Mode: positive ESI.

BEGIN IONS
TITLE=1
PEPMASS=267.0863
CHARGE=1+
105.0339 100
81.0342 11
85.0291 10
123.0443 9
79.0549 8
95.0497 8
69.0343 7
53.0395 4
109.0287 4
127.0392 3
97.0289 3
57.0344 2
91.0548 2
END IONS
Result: Ion formula C13H15O6+; adduct and structure open. Likely class: Benzene and substituted derivatives. CE 27.5.
Chance of each structure: 42% vacciniin, O=C(OCC1OC(O)C(O)C(O)C1O)c1ccccc1 as [M+H-H2O]+; 4% O=C(OC1C(CO)OC(O)C(O)C1O)c1ccccc1 as [M+H-H2O]+; 3% O=C(OC1C(O)C2COC(O2)C1O)c1ccccc1 as [M+H]+; 3% O=C(OC1C2OCC(O2)C(O)C1O)c1ccccc1 as [M+H]+; 3% O=C(OC1C2COC(O2)C(O)C1O)c1ccccc1 as [M+H]+; 45% other
Peak formulas, by exact mass: m/z 53.0395 C4H5+; m/z 69.0343 C4H5O+; m/z 79.0549 C6H7+; m/z 81.0342 C5H5O+; m/z 85.0291 C4H5O2+; m/z 95.0497 C6H7O+; m/z 105.0339 C7H5O+; m/z 123.0443 C7H7O2+

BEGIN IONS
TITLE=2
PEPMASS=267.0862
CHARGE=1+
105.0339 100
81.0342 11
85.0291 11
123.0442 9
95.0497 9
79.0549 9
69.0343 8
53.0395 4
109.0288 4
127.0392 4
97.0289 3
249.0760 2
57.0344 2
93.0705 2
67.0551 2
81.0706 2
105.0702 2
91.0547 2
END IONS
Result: Ion formula C13H15O6+; adduct and structure open. CE 27.5.
Chance of each structure: 42% vacciniin, O=C(OCC1OC(O)C(O)C(O)C1O)c1ccccc1 as [M+H-H2O]+; 4% O=C(OC1C(CO)OC(O)C(O)C1O)c1ccccc1 as [M+H-H2O]+; 3% O=C(OC1C(O)C2COC(O2)C1O)c1ccccc1 as [M+H]+; 3% O=C(OC1C2OCC(O2)C(O)C1O)c1ccccc1 as [M+H]+; 3% O=C(OC1C2COC(O2)C(O)C1O)c1ccccc1 as [M+H]+; 45% other
Peak formulas, by exact mass: m/z 53.0395 C4H5+; m/z 69.0343 C4H5O+; m/z 79.0549 C6H7+; m/z 81.0342 C5H5O+; m/z 85.0291 C4H5O2+; m/z 95.0497 C6H7O+; m/z 105.0339 C7H5O+; m/z 109.0288 C6H5O2+; m/z 123.0442 C7H7O2+

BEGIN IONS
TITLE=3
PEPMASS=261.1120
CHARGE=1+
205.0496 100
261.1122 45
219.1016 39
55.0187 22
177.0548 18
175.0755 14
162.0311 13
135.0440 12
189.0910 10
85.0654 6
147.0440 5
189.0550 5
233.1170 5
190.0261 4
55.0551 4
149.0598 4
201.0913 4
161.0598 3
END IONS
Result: Ion formula C15H17O4+; adduct and structure open. CE 27.5.
Peak formulas, by exact mass: m/z 55.0187 C3H3O+; m/z 55.0551 C4H7+; m/z 85.0654 C5H9O+; m/z 135.0440 C8H7O2+; m/z 147.0440 C9H7O2+; m/z 149.0598 C9H9O2+; m/z 162.0311 C9H6O3+•; m/z 175.0755 C11H11O2+ (C4H6O2 lost); m/z 177.0548 C10H9O3+ (C5H8O lost); m/z 189.0550 C11H9O3+ (C4H8O lost); m/z 189.0910 C12H13O2+ (C3H4O2 lost); m/z 201.0913 C13H13O2+ (C2H4O2 lost); m/z 205.0496 C11H9O4+ (C4H8 lost); m/z 219.1016 C13H15O3+ (C2H2O lost); m/z 233.1170 C14H17O3+ (CO lost); m/z 261.1122 precursor

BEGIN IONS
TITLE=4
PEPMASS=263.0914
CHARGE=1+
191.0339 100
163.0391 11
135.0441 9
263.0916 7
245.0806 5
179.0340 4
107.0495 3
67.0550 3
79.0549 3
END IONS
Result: Ion formula C14H15O5+; adduct and structure open. Likely class: Coumarins and derivatives. CE 27.5.
Peak formulas, by exact mass: m/z 135.0441 C8H7O2+; m/z 163.0391 C9H7O3+; m/z 191.0339 C10H7O4+ (C4H8O lost); m/z 245.0806 C14H13O4+ (H2O lost); m/z 263.0916 precursor

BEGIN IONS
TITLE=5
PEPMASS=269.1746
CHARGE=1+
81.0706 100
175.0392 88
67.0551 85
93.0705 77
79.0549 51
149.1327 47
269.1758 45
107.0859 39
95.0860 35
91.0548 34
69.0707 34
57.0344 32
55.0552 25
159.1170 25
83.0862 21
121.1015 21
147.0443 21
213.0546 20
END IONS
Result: Ion formula C15H25O4+; adduct and structure open. CE 27.5.
Peak formulas, by exact mass: m/z 55.0552 C4H7+; m/z 57.0344 C3H5O+; m/z 67.0551 C5H7+; m/z 69.0707 C5H9+; m/z 79.0549 C6H7+; m/z 81.0706 C6H9+; m/z 83.0862 C6H11+; m/z 91.0548 C7H7+; m/z 93.0705 C7H9+; m/z 95.0860 C7H11+; m/z 107.0859 C8H11+; m/z 121.1015 C9H13+; m/z 147.0443 C9H7O2+; m/z 149.1327 C11H17+; m/z 159.1170 C12H15+; m/z 269.1758 precursor

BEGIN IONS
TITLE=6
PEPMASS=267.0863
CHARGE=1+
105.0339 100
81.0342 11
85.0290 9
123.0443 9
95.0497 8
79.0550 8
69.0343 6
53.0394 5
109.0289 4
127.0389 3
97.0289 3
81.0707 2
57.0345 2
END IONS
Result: Ion formula C13H15O6+; adduct and structure open. Likely class: Benzene and substituted derivatives. CE 27.5.
Chance of each structure: 42% vacciniin, O=C(OCC1OC(O)C(O)C(O)C1O)c1ccccc1 as [M+H-H2O]+; 4% O=C(OC1C(CO)OC(O)C(O)C1O)c1ccccc1 as [M+H-H2O]+; 3% O=C(OC1C(O)C2COC(O2)C1O)c1ccccc1 as [M+H]+; 3% O=C(OC1C2OCC(O2)C(O)C1O)c1ccccc1 as [M+H]+; 3% O=C(OC1C2COC(O2)C(O)C1O)c1ccccc1 as [M+H]+; 45% other
Peak formulas, by exact mass: m/z 53.0394 C4H5+; m/z 69.0343 C4H5O+; m/z 79.0550 C6H7+; m/z 81.0342 C5H5O+; m/z 85.0290 C4H5O2+; m/z 95.0497 C6H7O+; m/z 105.0339 C7H5O+; m/z 123.0443 C7H7O2+

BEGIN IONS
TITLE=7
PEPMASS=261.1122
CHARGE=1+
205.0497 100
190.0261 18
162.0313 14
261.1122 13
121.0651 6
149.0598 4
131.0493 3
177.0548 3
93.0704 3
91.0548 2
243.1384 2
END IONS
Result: C15H17O4+; most likely C15H16O4 as [M+H]+. No structure assigned. Likely class: Coumarins and derivatives. CE 27.5.
Peak formulas, by exact mass: m/z 121.0651 C8H9O+; m/z 162.0313 C9H6O3+•; m/z 190.0261 C10H6O4+•; m/z 205.0497 C11H9O4+ (C4H8 lost); m/z 261.1122 precursor

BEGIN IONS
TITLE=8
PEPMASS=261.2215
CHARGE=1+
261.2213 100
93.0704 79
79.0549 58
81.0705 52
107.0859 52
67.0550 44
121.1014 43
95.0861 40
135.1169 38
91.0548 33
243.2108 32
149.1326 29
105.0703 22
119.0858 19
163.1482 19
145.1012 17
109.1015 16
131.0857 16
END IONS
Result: Ion formula C18H29O+; adduct and structure open. CE 27.5.
Peak formulas, by exact mass: m/z 67.0550 C5H7+; m/z 79.0549 C6H7+; m/z 81.0705 C6H9+; m/z 91.0548 C7H7+; m/z 93.0704 C7H9+; m/z 95.0861 C7H11+; m/z 105.0703 C8H9+; m/z 107.0859 C8H11+; m/z 109.1015 C8H13+; m/z 119.0858 C9H11+; m/z 121.1014 C9H13+; m/z 131.0857 C10H11+; m/z 135.1169 C10H15+; m/z 145.1012 C11H13+; m/z 149.1326 C11H17+; m/z 163.1482 C12H19+ (C6H10O lost); m/z 243.2108 C18H27+ (H2O lost); m/z 261.2213 precursor

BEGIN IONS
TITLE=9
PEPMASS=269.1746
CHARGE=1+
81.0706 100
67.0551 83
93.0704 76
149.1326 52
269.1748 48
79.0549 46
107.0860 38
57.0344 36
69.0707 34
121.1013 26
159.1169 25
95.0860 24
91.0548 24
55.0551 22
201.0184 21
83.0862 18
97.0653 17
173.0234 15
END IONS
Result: Ion formula C15H25O4+; adduct and structure open. CE 27.5.
Peak formulas, by exact mass: m/z 55.0551 C4H7+; m/z 57.0344 C3H5O+; m/z 67.0551 C5H7+; m/z 69.0707 C5H9+; m/z 79.0549 C6H7+; m/z 81.0706 C6H9+; m/z 83.0862 C6H11+; m/z 91.0548 C7H7+; m/z 93.0704 C7H9+; m/z 95.0860 C7H11+; m/z 97.0653 C6H9O+; m/z 107.0860 C8H11+; m/z 121.1013 C9H13+; m/z 149.1326 C11H17+; m/z 159.1169 C12H15+; m/z 269.1748 precursor

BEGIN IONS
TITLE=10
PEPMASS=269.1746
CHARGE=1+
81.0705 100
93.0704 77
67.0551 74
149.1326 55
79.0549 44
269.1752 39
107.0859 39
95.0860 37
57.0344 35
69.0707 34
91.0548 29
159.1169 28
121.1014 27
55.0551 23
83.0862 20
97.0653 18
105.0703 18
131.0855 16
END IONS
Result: Ion formula C15H25O4+; adduct and structure open. CE 27.5.
Peak formulas, by exact mass: m/z 55.0551 C4H7+; m/z 57.0344 C3H5O+; m/z 67.0551 C5H7+; m/z 69.0707 C5H9+; m/z 79.0549 C6H7+; m/z 81.0705 C6H9+; m/z 83.0862 C6H11+; m/z 91.0548 C7H7+; m/z 93.0704 C7H9+; m/z 95.0860 C7H11+; m/z 97.0653 C6H9O+; m/z 105.0703 C8H9+; m/z 107.0859 C8H11+; m/z 121.1014 C9H13+; m/z 131.0855 C10H11+; m/z 149.1326 C11H17+; m/z 159.1169 C12H15+; m/z 269.1752 precursor

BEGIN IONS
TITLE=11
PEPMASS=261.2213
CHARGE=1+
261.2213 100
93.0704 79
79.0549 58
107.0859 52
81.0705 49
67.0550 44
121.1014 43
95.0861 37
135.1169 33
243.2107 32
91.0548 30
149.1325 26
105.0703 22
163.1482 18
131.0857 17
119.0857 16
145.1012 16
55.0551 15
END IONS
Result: Ion formula C18H29O+; adduct and structure open. CE 27.5.
Peak formulas, by exact mass: m/z 55.0551 C4H7+; m/z 67.0550 C5H7+; m/z 79.0549 C6H7+; m/z 81.0705 C6H9+; m/z 91.0548 C7H7+; m/z 93.0704 C7H9+; m/z 95.0861 C7H11+; m/z 105.0703 C8H9+; m/z 107.0859 C8H11+; m/z 119.0857 C9H11+; m/z 121.1014 C9H13+; m/z 131.0857 C10H11+; m/z 135.1169 C10H15+; m/z 145.1012 C11H13+; m/z 149.1325 C11H17+; m/z 163.1482 C12H19+ (C6H10O lost); m/z 243.2107 C18H27+ (H2O lost); m/z 261.2213 precursor

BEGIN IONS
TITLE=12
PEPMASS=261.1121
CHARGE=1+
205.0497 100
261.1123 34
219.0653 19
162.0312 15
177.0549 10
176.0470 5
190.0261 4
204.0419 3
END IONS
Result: C15H17O4+; most likely C15H16O4 as [M+H]+. No structure assigned. Likely class: Coumarins and derivatives. CE 27.5.
Peak formulas, by exact mass: m/z 162.0312 C9H6O3+•; m/z 177.0549 C10H9O3+ (C5H8O lost); m/z 205.0497 C11H9O4+ (C4H8 lost); m/z 219.0653 C12H11O4+ (C3H6 lost); m/z 261.1123 precursor

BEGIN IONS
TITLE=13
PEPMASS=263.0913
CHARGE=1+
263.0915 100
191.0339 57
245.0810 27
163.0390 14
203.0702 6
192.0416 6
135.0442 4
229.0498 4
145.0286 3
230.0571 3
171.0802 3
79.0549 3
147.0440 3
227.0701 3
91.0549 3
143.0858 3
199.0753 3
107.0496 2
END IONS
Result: C14H15O5+; most likely C14H14O5 as [M+H]+. No structure assigned. Likely class: Coumarins and derivatives. CE 27.5.
Chance of each structure for C14H14O5 [M+H]+: 49% Rutaretin, CC(C)(O)C1Cc2cc3ccc(=O)oc3c(O)c2O1; 51% other
Peak formulas, by exact mass: m/z 79.0549 C6H7+; m/z 91.0549 C7H7+; m/z 107.0496 C7H7O+; m/z 135.0442 C8H7O2+; m/z 143.0858 C11H11+; m/z 145.0286 C9H5O2+; m/z 147.0440 C9H7O2+; m/z 163.0390 C9H7O3+; m/z 171.0802 C12H11O+ (C2H4O4 lost); m/z 191.0339 C10H7O4+ (C4H8O lost); m/z 199.0753 C13H11O2+ (CH2O2 + H2O lost); m/z 203.0702 C12H11O3+ (C2H4O2 lost); m/z 227.0701 C14H11O3+ (2 H2O lost); m/z 229.0498 C13H9O4+ (CH6O lost); m/z 245.0810 C14H13O4+ (H2O lost); m/z 263.0915 precursor

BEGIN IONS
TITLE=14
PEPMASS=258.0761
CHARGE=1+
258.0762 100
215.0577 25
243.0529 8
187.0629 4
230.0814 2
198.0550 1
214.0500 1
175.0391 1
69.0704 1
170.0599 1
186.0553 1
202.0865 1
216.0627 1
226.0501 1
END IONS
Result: C14H12NO4+; most likely C14H11NO4 as [M+H]+. No structure assigned. CE 27.5.
Peak formulas, by exact mass: m/z 175.0391 C10H7O3+ (C4H5NO lost); m/z 187.0629 C11H9NO2+•; m/z 198.0550 C12H8NO2+ (C2H4O2 lost); m/z 214.0500 C12H8NO3+ (C2H4O lost); m/z 215.0577 C12H9NO3+•; m/z 230.0814 C13H12NO3+ (CO lost); m/z 243.0529 C13H9NO4+•; m/z 258.0762 precursor

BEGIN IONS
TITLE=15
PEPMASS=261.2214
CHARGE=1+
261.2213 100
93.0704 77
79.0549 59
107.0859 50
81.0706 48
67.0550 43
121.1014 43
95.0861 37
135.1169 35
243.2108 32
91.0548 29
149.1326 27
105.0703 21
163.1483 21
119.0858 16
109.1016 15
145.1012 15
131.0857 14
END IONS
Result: Ion formula C18H29O+; adduct and structure open. CE 27.5.
Peak formulas, by exact mass: m/z 67.0550 C5H7+; m/z 79.0549 C6H7+; m/z 81.0706 C6H9+; m/z 91.0548 C7H7+; m/z 93.0704 C7H9+; m/z 95.0861 C7H11+; m/z 105.0703 C8H9+; m/z 107.0859 C8H11+; m/z 109.1016 C8H13+; m/z 119.0858 C9H11+; m/z 121.1014 C9H13+; m/z 131.0857 C10H11+; m/z 135.1169 C10H15+; m/z 145.1012 C11H13+; m/z 149.1326 C11H17+; m/z 163.1483 C12H19+ (C6H10O lost); m/z 243.2108 C18H27+ (H2O lost); m/z 261.2213 precursor

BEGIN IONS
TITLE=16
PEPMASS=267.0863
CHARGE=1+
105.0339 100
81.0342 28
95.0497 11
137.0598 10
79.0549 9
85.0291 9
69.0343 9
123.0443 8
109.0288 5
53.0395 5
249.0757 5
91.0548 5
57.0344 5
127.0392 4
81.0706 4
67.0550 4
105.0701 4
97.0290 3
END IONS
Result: Ion formula C13H15O6+; adduct and structure open. Likely class: Benzene and substituted derivatives. CE 27.5.
Chance of each structure: 42% vacciniin, O=C(OCC1OC(O)C(O)C(O)C1O)c1ccccc1 as [M+H-H2O]+; 4% O=C(OC1C(CO)OC(O)C(O)C1O)c1ccccc1 as [M+H-H2O]+; 3% O=C(OC1C(O)C2COC(O2)C1O)c1ccccc1 as [M+H]+; 3% O=C(OC1C2OCC(O2)C(O)C1O)c1ccccc1 as [M+H]+; 3% O=C(OC1C2COC(O2)C(O)C1O)c1ccccc1 as [M+H]+; 45% other
Peak formulas, by exact mass: m/z 53.0395 C4H5+; m/z 57.0344 C3H5O+; m/z 69.0343 C4H5O+; m/z 79.0549 C6H7+; m/z 81.0342 C5H5O+; m/z 85.0291 C4H5O2+; m/z 91.0548 C7H7+; m/z 95.0497 C6H7O+; m/z 105.0339 C7H5O+; m/z 109.0288 C6H5O2+; m/z 123.0443 C7H7O2+; m/z 127.0392 C6H7O3+; m/z 137.0598 C8H9O2+; m/z 249.0757 C13H13O5+ (H2O lost)

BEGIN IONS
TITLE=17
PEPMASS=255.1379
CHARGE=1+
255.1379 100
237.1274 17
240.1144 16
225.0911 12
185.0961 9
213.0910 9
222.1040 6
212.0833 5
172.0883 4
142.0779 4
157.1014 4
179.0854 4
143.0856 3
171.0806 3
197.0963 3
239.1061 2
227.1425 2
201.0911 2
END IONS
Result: Ion formula C17H19O2+; adduct and structure open. CE 27.5.
Peak formulas, by exact mass: m/z 142.0779 C11H10+•; m/z 143.0856 C11H11+; m/z 157.1014 C12H13+ (C5H6O2 lost); m/z 171.0806 C12H11O+ (C5H8O lost); m/z 172.0883 C12H12O+•; m/z 179.0854 C14H11+ (C3H8O2 lost); m/z 185.0961 C13H13O+ (C4H6O lost); m/z 197.0963 C14H13O+ (C3H6O lost); m/z 201.0911 C13H13O2+ (C4H6 lost); m/z 212.0833 C14H12O2+•; m/z 213.0910 C14H13O2+ (C3H6 lost); m/z 222.1040 C16H14O+•; m/z 225.0911 C15H13O2+ (C2H6 lost); m/z 227.1425 C16H19O+ (CO lost); m/z 237.1274 C17H17O+ (H2O lost); m/z 239.1061 C16H15O2+ (CH4 lost); m/z 240.1144 C16H16O2+•; m/z 255.1379 precursor

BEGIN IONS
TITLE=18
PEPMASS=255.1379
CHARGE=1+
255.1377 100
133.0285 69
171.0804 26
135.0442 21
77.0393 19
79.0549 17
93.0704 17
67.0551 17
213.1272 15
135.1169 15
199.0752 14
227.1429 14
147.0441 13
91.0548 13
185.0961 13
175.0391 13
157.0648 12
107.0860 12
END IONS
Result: Ion formula C17H19O2+; adduct and structure open. CE 27.5.
Chance of each structure for C17H20O3 [M+H-H2O]+: 16% 2-methyl-2-(4-methylpent-3-enyl)chromene-6-carboxylic acid, CC(C)=CCCC1(C)C=Cc2cc(C(=O)O)ccc2O1; 4% CC(C)=CCCC1(C)C=Cc2c(ccc(C=O)c2O)O1; 80% other
Peak formulas, by exact mass: m/z 67.0551 C5H7+; m/z 77.0393 C6H5+; m/z 79.0549 C6H7+; m/z 91.0548 C7H7+; m/z 93.0704 C7H9+; m/z 107.0860 C8H11+; m/z 133.0285 C8H5O2+; m/z 135.0442 C8H7O2+; m/z 135.1169 C10H15+; m/z 147.0441 C9H7O2+; m/z 157.0648 C11H9O+ (C6H10O lost); m/z 171.0804 C12H11O+ (C5H8O lost); m/z 185.0961 C13H13O+ (C4H6O lost); m/z 199.0752 C13H11O2+ (C4H8 lost); m/z 213.1272 C15H17O+ (C2H2O lost); m/z 227.1429 C16H19O+ (CO lost); m/z 255.1377 precursor

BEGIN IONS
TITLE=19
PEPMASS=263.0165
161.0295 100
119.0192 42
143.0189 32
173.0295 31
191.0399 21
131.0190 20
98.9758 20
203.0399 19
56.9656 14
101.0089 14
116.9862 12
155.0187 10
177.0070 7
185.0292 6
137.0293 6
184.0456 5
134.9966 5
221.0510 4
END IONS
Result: Unassigned. CE 27.5.

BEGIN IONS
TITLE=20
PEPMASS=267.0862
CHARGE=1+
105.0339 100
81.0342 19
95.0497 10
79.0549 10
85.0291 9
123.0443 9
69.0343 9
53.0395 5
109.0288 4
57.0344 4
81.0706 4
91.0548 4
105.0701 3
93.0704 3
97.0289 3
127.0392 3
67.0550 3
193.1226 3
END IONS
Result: Ion formula C13H15O6+; adduct and structure open. Likely class: Benzene and substituted derivatives. CE 27.5.
Chance of each structure: 42% vacciniin, O=C(OCC1OC(O)C(O)C(O)C1O)c1ccccc1 as [M+H-H2O]+; 4% O=C(OC1C(CO)OC(O)C(O)C1O)c1ccccc1 as [M+H-H2O]+; 3% O=C(OC1C(O)C2COC(O2)C1O)c1ccccc1 as [M+H]+; 3% O=C(OC1C2OCC(O2)C(O)C1O)c1ccccc1 as [M+H]+; 3% O=C(OC1C2COC(O2)C(O)C1O)c1ccccc1 as [M+H]+; 45% other
Peak formulas, by exact mass: m/z 53.0395 C4H5+; m/z 69.0343 C4H5O+; m/z 79.0549 C6H7+; m/z 81.0342 C5H5O+; m/z 85.0291 C4H5O2+; m/z 95.0497 C6H7O+; m/z 105.0339 C7H5O+; m/z 109.0288 C6H5O2+; m/z 123.0443 C7H7O2+

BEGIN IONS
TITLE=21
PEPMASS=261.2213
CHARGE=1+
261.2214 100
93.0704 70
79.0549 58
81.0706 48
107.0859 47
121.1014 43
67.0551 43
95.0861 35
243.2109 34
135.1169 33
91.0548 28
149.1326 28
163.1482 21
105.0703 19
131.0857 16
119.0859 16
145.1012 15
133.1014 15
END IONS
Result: Ion formula C18H29O+; adduct and structure open. CE 27.5.
Peak formulas, by exact mass: m/z 67.0551 C5H7+; m/z 79.0549 C6H7+; m/z 81.0706 C6H9+; m/z 91.0548 C7H7+; m/z 93.0704 C7H9+; m/z 95.0861 C7H11+; m/z 105.0703 C8H9+; m/z 107.0859 C8H11+; m/z 119.0859 C9H11+; m/z 121.1014 C9H13+; m/z 131.0857 C10H11+; m/z 133.1014 C10H13+; m/z 135.1169 C10H15+; m/z 145.1012 C11H13+; m/z 149.1326 C11H17+; m/z 163.1482 C12H19+ (C6H10O lost); m/z 243.2109 C18H27+ (H2O lost); m/z 261.2214 precursor

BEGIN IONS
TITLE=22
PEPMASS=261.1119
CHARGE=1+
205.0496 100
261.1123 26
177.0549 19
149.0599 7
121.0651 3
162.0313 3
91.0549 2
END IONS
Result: C15H17O4+; most likely C15H16O4 as [M+H]+. No structure assigned. Likely class: Coumarins and derivatives. CE 27.5.
Peak formulas, by exact mass: m/z 149.0599 C9H9O2+; m/z 177.0549 C10H9O3+ (C5H8O lost); m/z 205.0496 C11H9O4+ (C4H8 lost); m/z 261.1123 precursor

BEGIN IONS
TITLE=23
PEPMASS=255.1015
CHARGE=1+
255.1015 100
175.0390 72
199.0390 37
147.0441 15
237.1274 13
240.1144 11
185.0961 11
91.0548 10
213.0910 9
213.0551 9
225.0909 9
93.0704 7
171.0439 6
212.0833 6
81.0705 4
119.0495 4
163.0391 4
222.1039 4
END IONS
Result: Ion formula C16H15O3+; adduct and structure open. Likely class: Coumarins and derivatives. CE 27.5.
Peak formulas, by exact mass: m/z 81.0705 C6H9+; m/z 91.0548 C7H7+; m/z 93.0704 C7H9+; m/z 119.0495 C8H7O+; m/z 147.0441 C9H7O2+; m/z 163.0391 C9H7O3+ (C7H8 lost); m/z 171.0439 C11H7O2+ (C5H8O lost); m/z 175.0390 C10H7O3+ (C6H8 lost); m/z 185.0961 C13H13O+ (C3H2O2 lost); m/z 199.0390 C12H7O3+ (C4H8 lost); m/z 213.0551 C13H9O3+ (C3H6 lost); m/z 213.0910 C14H13O2+ (C2H2O lost); m/z 225.0909 C15H13O2+ (CH2O lost); m/z 255.1015 precursor

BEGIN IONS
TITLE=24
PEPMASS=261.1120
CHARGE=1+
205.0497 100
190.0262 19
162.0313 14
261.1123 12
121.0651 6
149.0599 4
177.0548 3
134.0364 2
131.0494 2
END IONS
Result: C15H17O4+; most likely C15H16O4 as [M+H]+. No structure assigned. Likely class: Coumarins and derivatives. CE 27.5.
Peak formulas, by exact mass: m/z 121.0651 C8H9O+; m/z 162.0313 C9H6O3+•; m/z 190.0262 C10H6O4+•; m/z 205.0497 C11H9O4+ (C4H8 lost); m/z 261.1123 precursor

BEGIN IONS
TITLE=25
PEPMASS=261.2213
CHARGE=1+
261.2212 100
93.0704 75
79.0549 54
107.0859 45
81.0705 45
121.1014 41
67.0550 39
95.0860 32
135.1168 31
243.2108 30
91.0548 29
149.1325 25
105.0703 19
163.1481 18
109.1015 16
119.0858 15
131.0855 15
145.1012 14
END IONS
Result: Ion formula C18H29O+; adduct and structure open. CE 27.5.
Peak formulas, by exact mass: m/z 67.0550 C5H7+; m/z 79.0549 C6H7+; m/z 81.0705 C6H9+; m/z 91.0548 C7H7+; m/z 93.0704 C7H9+; m/z 95.0860 C7H11+; m/z 105.0703 C8H9+; m/z 107.0859 C8H11+; m/z 109.1015 C8H13+; m/z 119.0858 C9H11+; m/z 121.1014 C9H13+; m/z 131.0855 C10H11+; m/z 135.1168 C10H15+; m/z 145.1012 C11H13+; m/z 149.1325 C11H17+; m/z 163.1481 C12H19+ (C6H10O lost); m/z 243.2108 C18H27+ (H2O lost); m/z 261.2212 precursor

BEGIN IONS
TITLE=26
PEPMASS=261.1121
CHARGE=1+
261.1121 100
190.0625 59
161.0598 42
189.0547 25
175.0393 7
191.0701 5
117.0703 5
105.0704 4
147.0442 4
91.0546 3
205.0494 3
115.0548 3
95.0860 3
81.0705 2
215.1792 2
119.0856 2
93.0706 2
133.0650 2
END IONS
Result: C15H17O4+; most likely C15H16O4 as [M+H]+. No structure assigned. Likely class: Coumarins and derivatives. CE 27.5.
Chance of each structure for C15H16O4 [M+H]+: 6% COc1cc2oc(=O)ccc2cc1CC1OC1(C)C; 4% COc1cc2oc(=O)ccc2cc1CC(=O)C(C)C; 90% other
Peak formulas, by exact mass: m/z 81.0705 C6H9+; m/z 91.0546 C7H7+; m/z 95.0860 C7H11+; m/z 105.0704 C8H9+; m/z 115.0548 C9H7+; m/z 117.0703 C9H9+; m/z 147.0442 C9H7O2+; m/z 161.0598 C10H9O2+; m/z 175.0393 C10H7O3+ (C5H10O lost); m/z 189.0547 C11H9O3+ (C4H8O lost); m/z 190.0625 C11H10O3+•; m/z 191.0701 C11H11O3+ (C4H6O lost); m/z 205.0494 C11H9O4+ (C4H8 lost); m/z 261.1121 precursor

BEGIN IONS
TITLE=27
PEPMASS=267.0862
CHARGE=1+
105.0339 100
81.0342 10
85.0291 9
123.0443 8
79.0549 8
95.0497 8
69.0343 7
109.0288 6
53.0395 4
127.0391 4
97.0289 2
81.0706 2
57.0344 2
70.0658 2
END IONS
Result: Ion formula C13H15O6+; adduct and structure open. Likely class: Benzene and substituted derivatives. CE 27.5.
Chance of each structure: 42% vacciniin, O=C(OCC1OC(O)C(O)C(O)C1O)c1ccccc1 as [M+H-H2O]+; 4% O=C(OC1C(CO)OC(O)C(O)C1O)c1ccccc1 as [M+H-H2O]+; 3% O=C(OC1C(O)C2COC(O2)C1O)c1ccccc1 as [M+H]+; 3% O=C(OC1C2OCC(O2)C(O)C1O)c1ccccc1 as [M+H]+; 3% O=C(OC1C2COC(O2)C(O)C1O)c1ccccc1 as [M+H]+; 45% other
Peak formulas, by exact mass: m/z 53.0395 C4H5+; m/z 69.0343 C4H5O+; m/z 79.0549 C6H7+; m/z 81.0342 C5H5O+; m/z 85.0291 C4H5O2+; m/z 95.0497 C6H7O+; m/z 105.0339 C7H5O+; m/z 109.0288 C6H5O2+; m/z 123.0443 C7H7O2+

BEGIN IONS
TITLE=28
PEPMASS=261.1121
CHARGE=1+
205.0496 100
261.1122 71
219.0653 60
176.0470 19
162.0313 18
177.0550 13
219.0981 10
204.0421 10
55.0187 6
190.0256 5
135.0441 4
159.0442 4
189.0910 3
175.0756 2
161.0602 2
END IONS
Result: C15H17O4+; most likely C15H16O4 as [M+H]+. No structure assigned. Likely class: Coumarins and derivatives. CE 27.5.
Peak formulas, by exact mass: m/z 55.0187 C3H3O+; m/z 162.0313 C9H6O3+•; m/z 176.0470 C10H8O3+•; m/z 177.0550 C10H9O3+ (C5H8O lost); m/z 205.0496 C11H9O4+ (C4H8 lost); m/z 219.0653 C12H11O4+ (C3H6 lost); m/z 261.1122 precursor

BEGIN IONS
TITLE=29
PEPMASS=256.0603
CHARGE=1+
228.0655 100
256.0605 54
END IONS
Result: C14H10NO4+; most likely C14H9NO4 as [M+H]+. No structure assigned. CE 27.5.
Chance of each structure for C14H9NO4 [M+H]+: 18% O=C1C=C(O)C(=O)C(c2c[nH]c3ccccc23)=C1O; 8% O=Cc1c(O)ccc2c1Oc1ccccc1NC2=O; 74% other
Peak formulas, by exact mass: m/z 228.0655 C13H10NO3+ (CO lost); m/z 256.0605 precursor

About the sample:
Organism listed for the study: Citrus trifoliata
Acquired on: Q Exactive
Project: Reference metabolome of Citrus trifoliata, several tissues, redundant spectra removed
